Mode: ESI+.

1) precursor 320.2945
big peaks, >30%: 91.054 [C7H7+] / 320.295 [precursor]
mid-size peaks, 10-30%: 58.066 [C3H8N+] / 228.232 [C14H30NO+ (C7H8 lost)]
small peaks, <10%: 50.916 / 52.054 / 55.045 / 95.085 [C7H11+] / 109.101 / 121.101 / 137.059 / 265.004
Assignment: Likely formula C21H38NO ([M]+, ion C21H38NO+). Retention time: 268 s.
Possible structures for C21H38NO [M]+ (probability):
- benzyl-(12-hydroxydodecyl)-dimethylazanium, C[N+](C)(CCCCCCCCCCCCO)Cc1ccccc1, p=48%
- benzyl-(2-hydroxydodecyl)-dimethylazanium, CCCCCCCCCCC(O)C[N+](C)(C)Cc1ccccc1, p=12%
- benzyl-(11-hydroxydodecyl)-dimethylazanium, CC(O)CCCCCCCCCC[N+](C)(C)Cc1ccccc1, p=10%
- something else, p=30%

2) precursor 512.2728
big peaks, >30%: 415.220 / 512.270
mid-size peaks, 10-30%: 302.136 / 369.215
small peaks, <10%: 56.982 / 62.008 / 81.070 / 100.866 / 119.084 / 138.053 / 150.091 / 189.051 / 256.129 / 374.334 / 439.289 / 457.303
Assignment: Not annotated. Retention time: 272 s.

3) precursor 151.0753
big peaks, >30%: 123.080 [C8H11O+ (CO lost)] / 151.075 [precursor]
mid-size peaks, 10-30%: 67.055 [C5H7+ (C4H4O2 lost)] / 95.085 [C7H11+ (C2O2 lost)]
small peaks, <10%: 55.055 [C4H7+ (C5H4O2 lost)] / 69.034 [C4H5O+ (C5H6O lost)] / 79.055 [C6H7+ (C3H4O2 lost)] / 81.034 [C5H5O+ (C4H6O lost)] / 81.070 [C6H9+ (C3H2O2 lost)] / 83.049 [C5H7O+ (C4H4O lost)] / 87.004 / 88.005 / 93.070 [C7H9+ (C2H2O2 lost)] / 96.089 / 100.024 / 105.070 [C8H9+ (CH2O2 lost)] / 108.057 / 109.065 [C7H9O+ (C2H2O lost)] / 109.101 / 124.083 / 128.019 / 133.101
Assignment: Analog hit: 4-Methylcatechol | Cc1ccc(O)c(O)c1 | [M+H]+ | delta +26.0157 | +C2H2. Ion C9H11O2+, neutral C9H10O2. Suggests C2H2 more (two carbons and a double bond). The link is tentative. Retention time: 315 s.

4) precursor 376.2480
big peaks, >30%: 252.123 [C13H18NO4+ (C9H16 lost)]
mid-size peaks, 10-30%: 128.106 [C7H14NO+] / 308.186 [C17H26NO4+ (C5H8 lost)]
small peaks, <10%: 56.905 / 69.070 [C5H9+] / 171.907 / 187.802 / 260.820
Assignment: Ion formula C22H34NO4+; adduct and structure open. Retention time: 342 s.

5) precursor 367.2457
big peaks, >30%: 367.245 [precursor]
mid-size peaks, 10-30%: 159.117 [C12H15+]
small peaks, <10%: 66.885 / 74.931 / 349.234 [C19H34NaO4+ (H2O lost)]
Assignment: [M+Na]+ of C19H36O5: bempedoic acid, CC(C)(CCCCCC(O)CCCCCC(C)(C)C(=O)O)C(=O)O, or an isomer much like it. Retention time: 352 s.
Possible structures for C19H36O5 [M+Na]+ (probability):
- bempedoic acid, CC(C)(CCCCCC(O)CCCCCC(C)(C)C(=O)O)C(=O)O, p=93%
- something else, p=7%

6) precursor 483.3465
big peaks, >30%: 483.344 [precursor]
mid-size peaks, 10-30%: 341.305 [C21H41O3+ (C10H6O lost)]
small peaks, <10%: 57.070 [C4H9+] / 62.060 / 71.086 [C5H11+] / 81.070 [C6H9+] / 85.101 [C6H13+] / 95.085 [C7H11+] / 121.101 [C9H13+] / 161.132 [C12H17+] / 168.888 / 173.132 [C13H17+] / 173.220 / 187.147 [C14H19+] / 191.179 [C14H23+] / 203.179 [C15H23+] / 233.155 / 247.169 [C16H23O2+] / 310.312 / 335.010 / 342.309 / 373.838
Assignment: Ion formula C31H47O4+; adduct and structure open. Retention time: 409 s.

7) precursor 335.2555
big peaks, >30%: 335.257 [precursor]
mid-size peaks, 10-30%: 81.070 [C6H9+]
small peaks, <10%: 52.964 / 67.055 [C5H7+] / 109.102 [C8H13+] / 173.974 / 219.229
Assignment: Ion formula C19H36NaO3+; adduct and structure open. This ion alone may not settle the call. Retention time: 452 s.

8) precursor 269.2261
big peaks, >30%: 269.226 [precursor]
mid-size peaks, 10-30%: 157.101 [C12H13+ (C8H16 lost)] / 171.117 [C13H15+ (C7H14 lost)]
small peaks, <10%: 57.080 / 59.975 / 69.070 [C5H9+] / 83.086 [C6H11+ (C14H18 lost)] / 131.085 [C10H11+ (C10H18 lost)] / 201.143
Assignment: Ion formula C20H29+; adduct and structure open. Retention time: 469 s.

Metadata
Source: Mus musculus
Instrument: Q Exactive
Sample metadata: strain: C57BL/6N; treatment: BBS (control); material: stool; latitude and longitude as deposited: 42.06 N, 87.67 W; method: C18 reverse phase, positive mode, Q Exactive; extract: methanol-water (1:1); sleep: sleep deprivation; time: pre sleep deprivation
Project: ONR Primary - Stool
Tags: sleep, GNPS, ONR, Stool, Metabolomics
MassIVE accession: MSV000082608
